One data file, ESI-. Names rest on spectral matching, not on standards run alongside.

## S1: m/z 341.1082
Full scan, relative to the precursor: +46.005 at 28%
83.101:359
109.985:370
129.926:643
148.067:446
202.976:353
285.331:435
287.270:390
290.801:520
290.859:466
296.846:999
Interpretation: Not annotated. Retention time: 408 s. Collision energy 35.

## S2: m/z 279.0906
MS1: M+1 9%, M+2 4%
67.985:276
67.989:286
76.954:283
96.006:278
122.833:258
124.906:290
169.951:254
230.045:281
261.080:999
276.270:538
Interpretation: No annotation. Retention time: 1609 s. Collision energy 35.

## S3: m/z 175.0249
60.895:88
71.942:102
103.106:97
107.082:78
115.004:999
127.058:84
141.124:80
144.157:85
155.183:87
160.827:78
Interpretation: Composition C6H7O6-; not identified further. Retention time: 1104 s. Collision energy 35.
Peak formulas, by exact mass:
- m/z 115.004 C4H3O4- (loss of C2H4O2)

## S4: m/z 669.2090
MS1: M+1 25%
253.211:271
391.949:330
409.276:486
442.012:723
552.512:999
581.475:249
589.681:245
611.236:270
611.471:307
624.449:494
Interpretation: No annotation. Retention time: 782 s. Collision energy 35.

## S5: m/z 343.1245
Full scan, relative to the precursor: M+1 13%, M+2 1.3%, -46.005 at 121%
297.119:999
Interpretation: Composition C12H23O11-; not identified further. Retention time: 1242 s. Collision energy 35.
Peak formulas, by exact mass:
- m/z 297.119 C11H21O9- (loss of CH2O2)

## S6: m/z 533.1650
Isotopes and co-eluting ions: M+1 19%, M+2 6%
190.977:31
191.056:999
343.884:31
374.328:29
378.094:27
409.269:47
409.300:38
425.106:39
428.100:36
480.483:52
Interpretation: Not annotated. Retention time: 1079 s. Collision energy 35.

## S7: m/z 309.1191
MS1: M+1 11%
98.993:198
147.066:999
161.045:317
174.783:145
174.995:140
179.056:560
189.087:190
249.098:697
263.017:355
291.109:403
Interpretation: Composition C12H21O9-; not identified further. Retention time: 1602 s. Collision energy 35.
Peak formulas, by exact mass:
- m/z 147.066 C6H11O4-
- m/z 161.045 C6H9O5-
- m/z 179.056 C6H11O6-
- m/z 249.098 C10H17O7- (loss of C2H4O2)
- m/z 291.109 C12H19O8- (loss of H2O)

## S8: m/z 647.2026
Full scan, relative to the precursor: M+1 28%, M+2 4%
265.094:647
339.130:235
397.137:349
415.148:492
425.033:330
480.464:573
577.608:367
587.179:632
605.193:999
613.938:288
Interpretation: Not annotated. Retention time: 1427 s. Collision energy 35.

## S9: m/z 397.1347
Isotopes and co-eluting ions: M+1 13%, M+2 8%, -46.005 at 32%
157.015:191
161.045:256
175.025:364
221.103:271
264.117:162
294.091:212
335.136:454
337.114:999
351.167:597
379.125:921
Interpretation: Composition C15H25O12-; not identified further. Retention time: 1638 s. Collision energy 35.
Peak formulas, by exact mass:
- m/z 157.015 C6H5O5-
- m/z 161.045 C6H9O5-
- m/z 175.025 C6H7O6-
- m/z 221.103 C9H17O6-
- m/z 335.136 C14H23O9- (loss of CH2O3)
- m/z 337.114 C13H21O10- (loss of C2H4O2)
- m/z 379.125 C15H23O11- (loss of H2O)

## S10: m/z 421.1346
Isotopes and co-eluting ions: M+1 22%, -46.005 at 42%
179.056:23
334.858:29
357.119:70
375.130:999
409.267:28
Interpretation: Composition C17H25O12-; not identified further. Retention time: 1590 s. Collision energy 35.
Peak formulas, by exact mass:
- m/z 357.119 C16H21O9- (loss of CH2O2 + H2O)
- m/z 375.130 C16H23O10- (loss of CH2O2)

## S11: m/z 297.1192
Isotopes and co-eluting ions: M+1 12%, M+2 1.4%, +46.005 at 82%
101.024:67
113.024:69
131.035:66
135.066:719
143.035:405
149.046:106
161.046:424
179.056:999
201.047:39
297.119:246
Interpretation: Composition C11H21O9-; not identified further. Retention time: 1239 s. Collision energy 35.
Peak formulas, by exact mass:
- m/z 101.024 C4H5O3-
- m/z 113.024 C5H5O3-
- m/z 131.035 C5H7O4-
- m/z 135.066 C5H11O4-
- m/z 143.035 C6H7O4-
- m/z 149.046 C5H9O5-
- m/z 161.046 C6H9O5-
- m/z 179.056 C6H11O6-
- m/z 297.119 precursor

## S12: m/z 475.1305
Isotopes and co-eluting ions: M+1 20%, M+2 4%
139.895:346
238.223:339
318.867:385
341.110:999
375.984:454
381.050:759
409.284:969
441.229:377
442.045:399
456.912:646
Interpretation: Not annotated. Retention time: 910 s. Collision energy 35.

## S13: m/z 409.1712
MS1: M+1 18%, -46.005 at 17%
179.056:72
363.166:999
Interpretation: Composition C17H29O11-; not identified further. Retention time: 1468 s. Collision energy 35.
Peak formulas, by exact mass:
- m/z 179.056 C6H11O6-
- m/z 363.166 C16H27O9- (loss of CH2O2)

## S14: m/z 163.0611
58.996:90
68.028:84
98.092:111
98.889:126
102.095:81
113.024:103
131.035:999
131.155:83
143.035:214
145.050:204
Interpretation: Composition C6H11O5-; not identified further. Retention time: 337 s. Collision energy 35.
Peak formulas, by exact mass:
- m/z 113.024 C5H5O3- (loss of CH6O2)
- m/z 131.035 C5H7O4- (loss of CH4O)
- m/z 145.050 C6H9O4- (loss of H2O)

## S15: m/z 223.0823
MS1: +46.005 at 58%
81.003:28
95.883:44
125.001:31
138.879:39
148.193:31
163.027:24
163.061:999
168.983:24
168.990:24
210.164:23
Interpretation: Composition C8H15O7-; not identified further. Retention time: 420 s. Collision energy 35.
Peak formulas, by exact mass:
- m/z 163.061 C6H11O5- (loss of C2H4O2)

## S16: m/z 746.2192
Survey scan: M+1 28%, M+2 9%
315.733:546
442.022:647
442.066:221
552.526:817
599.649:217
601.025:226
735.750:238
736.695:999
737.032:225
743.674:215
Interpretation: No annotation. Retention time: 792 s. Collision energy 35.

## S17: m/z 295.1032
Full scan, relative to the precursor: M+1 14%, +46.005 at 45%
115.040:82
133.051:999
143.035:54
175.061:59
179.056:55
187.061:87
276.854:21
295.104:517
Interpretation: Composition C11H19O9-; not identified further. Retention time: 1286 s. Collision energy 35.
Peak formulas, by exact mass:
- m/z 115.040 C5H7O3-
- m/z 133.051 C5H9O4-
- m/z 143.035 C6H7O4-
- m/z 175.061 C7H11O5-
- m/z 179.056 C6H11O6-
- m/z 187.061 C8H11O5-
- m/z 295.104 precursor

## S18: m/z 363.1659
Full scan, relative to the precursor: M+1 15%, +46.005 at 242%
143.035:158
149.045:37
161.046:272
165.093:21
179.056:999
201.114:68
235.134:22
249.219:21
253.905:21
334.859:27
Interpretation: Ion C16H27O9-, likely [M-H]- of C16H28O9; structure open. Retention time: 1764 s. Collision energy 35.
Peak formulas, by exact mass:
- m/z 143.035 C6H7O4-
- m/z 161.046 C6H9O5-
- m/z 179.056 C6H11O6-
- m/z 201.114 C10H17O4-

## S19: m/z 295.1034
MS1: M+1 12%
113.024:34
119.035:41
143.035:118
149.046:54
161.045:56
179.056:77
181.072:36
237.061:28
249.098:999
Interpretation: Composition C11H19O9-; not identified further. Retention time: 1598 s. Collision energy 35.
Peak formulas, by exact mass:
- m/z 119.035 C4H7O4-
- m/z 143.035 C6H7O4-
- m/z 149.046 C5H9O5-
- m/z 161.045 C6H9O5-
- m/z 179.056 C6H11O6-
- m/z 249.098 C10H17O7- (loss of CH2O2)

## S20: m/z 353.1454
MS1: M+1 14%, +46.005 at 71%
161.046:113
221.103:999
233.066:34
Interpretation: Composition C14H25O10-; not identified further. Retention time: 1749 s. Collision energy 35.
Peak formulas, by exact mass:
- m/z 161.046 C6H9O5-
- m/z 221.103 C9H17O6-

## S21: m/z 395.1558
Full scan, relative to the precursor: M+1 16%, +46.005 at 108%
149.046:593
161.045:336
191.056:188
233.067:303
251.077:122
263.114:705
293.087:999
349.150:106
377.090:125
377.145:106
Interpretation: Composition C16H27O11-; not identified further. Retention time: 1657 s. Collision energy 35.
Peak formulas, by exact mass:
- m/z 149.046 C5H9O5-
- m/z 161.045 C6H9O5-
- m/z 191.056 C7H11O6-
- m/z 233.067 C9H13O7-
- m/z 251.077 C9H15O8-
- m/z 263.114 C11H19O7-
- m/z 293.087 C11H17O9-
- m/z 349.150 C15H25O9- (loss of CH2O2)
- m/z 377.145 C16H25O10- (loss of H2O)

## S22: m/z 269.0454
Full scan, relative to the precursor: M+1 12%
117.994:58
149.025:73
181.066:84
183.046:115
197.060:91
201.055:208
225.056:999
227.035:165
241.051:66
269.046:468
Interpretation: Ion C15H9O5-, likely [M-H]- of C15H10O5; structure open. Retention time: 381 s. Collision energy 35.
Chance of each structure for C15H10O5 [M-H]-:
- 3-(2,4-dihydroxyphenyl)-7-hydroxychromen-2-one, O=c1oc2cc(O)ccc2cc1-c1ccc(O)cc1O (in silico): 0.05
- Pelargonidin, [O-]c1cc2c(O)cc(O)cc2[o+]c1-c1ccc(O)cc1: 0.05
- 6,8-dihydroxy-3-(4-hydroxyphenyl)isochromen-1-one, O=c1oc(-c2ccc(O)cc2)cc2cc(O)cc(O)c12: 0.04
- none of these: 0.86
Peak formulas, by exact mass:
- m/z 149.025 C8H5O3-
- m/z 181.066 C13H9O- (loss of C2O4)
- m/z 183.046 C12H7O2- (loss of C3H2O3)
- m/z 197.060 C13H9O2- (loss of C2O3)
- m/z 225.056 C14H9O3- (loss of CO2)
- m/z 227.035 C13H7O4- (loss of C2H2O)
- m/z 241.051 C14H9O4- (loss of CO)
- m/z 269.046 precursor

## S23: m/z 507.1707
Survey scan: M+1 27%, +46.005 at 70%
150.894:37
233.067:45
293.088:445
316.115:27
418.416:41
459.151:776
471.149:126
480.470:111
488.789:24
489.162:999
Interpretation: Ion C21H31O14-, likely [M-H]- of C21H32O14; structure open. Retention time: 1627 s. Collision energy 35.
Peak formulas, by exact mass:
- m/z 233.067 C9H13O7-
- m/z 293.088 C11H17O9-
- m/z 459.151 C20H27O12- (loss of CH4O2)
- m/z 471.149 C21H27O12- (loss of 2 H2O)
- m/z 489.162 C21H29O13- (loss of H2O)

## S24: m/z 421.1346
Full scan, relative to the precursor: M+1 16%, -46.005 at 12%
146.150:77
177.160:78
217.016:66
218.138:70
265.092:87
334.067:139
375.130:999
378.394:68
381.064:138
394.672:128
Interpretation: Composition C17H25O12-; not identified further. Retention time: 1434 s. Collision energy 35.
Peak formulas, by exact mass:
- m/z 265.092 C10H17O8-
- m/z 375.130 C16H23O10- (loss of CH2O2)

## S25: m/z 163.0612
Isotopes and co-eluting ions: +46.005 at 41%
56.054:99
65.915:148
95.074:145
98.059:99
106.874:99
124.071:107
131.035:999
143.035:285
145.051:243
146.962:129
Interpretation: Composition C6H11O5-; not identified further. Retention time: 392 s. Collision energy 35.
Peak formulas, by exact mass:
- m/z 131.035 C5H7O4- (loss of CH4O)
- m/z 145.051 C6H9O4- (loss of H2O)

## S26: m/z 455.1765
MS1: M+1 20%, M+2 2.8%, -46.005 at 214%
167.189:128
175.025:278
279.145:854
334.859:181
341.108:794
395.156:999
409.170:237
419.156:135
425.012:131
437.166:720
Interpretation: Composition C18H31O13-; not identified further. Retention time: 1760 s. Collision energy 35.
Peak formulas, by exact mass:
- m/z 175.025 C6H7O6-
- m/z 279.145 C12H23O7-
- m/z 341.108 C12H21O11-
- m/z 395.156 C16H27O11- (loss of C2H4O2)
- m/z 409.170 C17H29O11- (loss of CH2O2)
- m/z 419.156 C18H27O11- (loss of 2 H2O)
- m/z 437.166 C18H29O12- (loss of H2O)

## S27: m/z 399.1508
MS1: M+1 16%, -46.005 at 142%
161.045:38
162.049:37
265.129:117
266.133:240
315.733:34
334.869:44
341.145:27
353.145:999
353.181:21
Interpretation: Composition C15H27O12-; not identified further. Retention time: 1756 s. Collision energy 35.
Peak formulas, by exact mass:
- m/z 265.129 C11H21O7-
- m/z 353.145 C14H25O10- (loss of CH2O2)

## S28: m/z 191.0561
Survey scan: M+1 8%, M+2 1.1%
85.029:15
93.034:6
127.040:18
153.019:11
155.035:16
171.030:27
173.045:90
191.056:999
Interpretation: Level 3: C7H12O6 | [M-H]- | Quinic acid or isomer | O=C(O)C1(O)CC(O)C(O)C(O)C1. Retention time: 815 s. Collision energy 35.
Peak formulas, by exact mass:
- m/z 85.029 C4H5O2-
- m/z 93.034 C6H5O- (loss of CH6O5)
- m/z 127.040 C6H7O3- (loss of CH2O2 + H2O)
- m/z 155.035 C7H7O4- (loss of 2 H2O)
- m/z 173.045 C7H9O5- (loss of H2O)
- m/z 191.056 precursor

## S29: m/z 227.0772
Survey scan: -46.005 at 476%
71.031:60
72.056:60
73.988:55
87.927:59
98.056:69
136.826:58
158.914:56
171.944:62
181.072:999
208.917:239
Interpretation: Composition C7H15O8-; not identified further. Retention time: 467 s. Collision energy 35.
Peak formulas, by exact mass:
- m/z 181.072 C6H13O6- (loss of CH2O2)

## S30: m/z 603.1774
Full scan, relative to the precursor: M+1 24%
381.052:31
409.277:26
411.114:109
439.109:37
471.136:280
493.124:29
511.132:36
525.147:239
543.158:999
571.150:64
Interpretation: Precursor ion composition C22H35O19-; no structure assigned. Retention time: 1246 s. Collision energy 35.
Peak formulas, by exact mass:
- m/z 411.114 C15H23O13-
- m/z 471.136 C17H27O15-
- m/z 525.147 C20H29O16- (loss of C2H6O3)
- m/z 543.158 C20H31O17- (loss of C2H4O2)
- m/z 571.150 C21H31O18- (loss of CH4O)

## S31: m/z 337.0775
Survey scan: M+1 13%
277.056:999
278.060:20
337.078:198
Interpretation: Composition C12H17O11-; not identified further. Retention time: 844 s. Collision energy 35.
Peak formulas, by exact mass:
- m/z 277.056 C10H13O9- (loss of C2H4O2)
- m/z 337.078 precursor

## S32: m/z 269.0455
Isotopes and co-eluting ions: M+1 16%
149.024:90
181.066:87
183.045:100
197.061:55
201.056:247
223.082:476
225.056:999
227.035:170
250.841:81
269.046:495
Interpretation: Ion C15H9O5-, likely [M-H]- of C15H10O5; structure open. Retention time: 323 s. Collision energy 35.
Chance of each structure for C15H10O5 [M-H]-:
- 3-(2,4-dihydroxyphenyl)-7-hydroxychromen-2-one, O=c1oc2cc(O)ccc2cc1-c1ccc(O)cc1O (in silico): 0.05
- Pelargonidin, [O-]c1cc2c(O)cc(O)cc2[o+]c1-c1ccc(O)cc1: 0.05
- 6,8-dihydroxy-3-(4-hydroxyphenyl)isochromen-1-one, O=c1oc(-c2ccc(O)cc2)cc2cc(O)cc(O)c12: 0.04
- none of these: 0.86
Peak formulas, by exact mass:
- m/z 149.024 C8H5O3-
- m/z 181.066 C13H9O- (loss of C2O4)
- m/z 183.045 C12H7O2- (loss of C3H2O3)
- m/z 197.061 C13H9O2- (loss of C2O3)
- m/z 225.056 C14H9O3- (loss of CO2)
- m/z 227.035 C13H7O4- (loss of C2H2O)
- m/z 269.046 precursor

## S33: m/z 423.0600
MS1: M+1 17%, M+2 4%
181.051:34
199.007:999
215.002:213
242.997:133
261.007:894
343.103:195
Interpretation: Ion C15H19O12S-, likely [M-H]- of C15H20O12S; structure open. Retention time: 1745 s. Collision energy 35.
Chance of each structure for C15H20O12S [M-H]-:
- O=C(O)C(Cc1ccc(OS(=O)(=O)O)cc1)OC1OC(CO)C(O)C(O)C1O (in silico): 0.07
- O=C(OC1OC(CO)C(O)C(O)C1O)C(O)Cc1ccc(OS(=O)(=O)O)cc1 (in silico): 0.05
- none of these: 0.88
Peak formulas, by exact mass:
- m/z 199.007 C8H7O4S-
- m/z 215.002 C8H7O5S-
- m/z 242.997 C9H7O6S-
- m/z 261.007 C9H9O7S-
- m/z 343.103 C15H19O9- (loss of SO3)

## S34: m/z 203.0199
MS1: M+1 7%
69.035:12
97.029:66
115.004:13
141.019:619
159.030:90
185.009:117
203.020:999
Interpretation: Composition C7H7O7-; not identified further. Retention time: 864 s. Collision energy 35.
Peak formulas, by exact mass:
- m/z 97.029 C5H5O2-
- m/z 141.019 C6H5O4- (loss of CH2O3)
- m/z 159.030 C6H7O5- (loss of CO2)
- m/z 185.009 C7H5O6- (loss of H2O)
- m/z 203.020 precursor

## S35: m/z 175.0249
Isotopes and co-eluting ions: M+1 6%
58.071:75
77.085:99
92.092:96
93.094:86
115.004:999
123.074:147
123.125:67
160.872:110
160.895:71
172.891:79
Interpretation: Composition C6H7O6-; not identified further. Retention time: 1146 s. Collision energy 35.
Peak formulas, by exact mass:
- m/z 115.004 C4H3O4- (loss of C2H4O2)

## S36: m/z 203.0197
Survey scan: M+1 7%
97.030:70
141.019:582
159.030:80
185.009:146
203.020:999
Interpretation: Ion C7H7O7-, likely [M-H]- of C7H8O7; structure open. Retention time: 1260 s. Collision energy 35.
Peak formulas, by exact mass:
- m/z 97.030 C5H5O2-
- m/z 141.019 C6H5O4- (loss of CH2O3)
- m/z 159.030 C6H7O5- (loss of CO2)
- m/z 185.009 C7H5O6- (loss of H2O)
- m/z 203.020 precursor

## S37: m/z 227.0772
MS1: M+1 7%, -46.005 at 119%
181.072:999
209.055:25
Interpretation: Composition C7H15O8-; not identified further. Retention time: 737 s. Collision energy 35.
Peak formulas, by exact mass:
- m/z 181.072 C6H13O6- (loss of CH2O2)

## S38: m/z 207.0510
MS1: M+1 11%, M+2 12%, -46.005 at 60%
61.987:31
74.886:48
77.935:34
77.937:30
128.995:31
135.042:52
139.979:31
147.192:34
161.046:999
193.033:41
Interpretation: Composition C7H11O7-; not identified further. Retention time: 1374 s. Collision energy 35.
Peak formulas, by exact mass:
- m/z 161.046 C6H9O5- (loss of CH2O2)

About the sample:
Listed for the study as a whole: Petroselinum crispum, blank sample
Instrument: LTQ-FT (Thermo Fisher Scientific)
This injection: organism: Petroselinum crispum; treatment: greenhouse grown; tissue: shoot
Study: LC-MS analysis of parsley
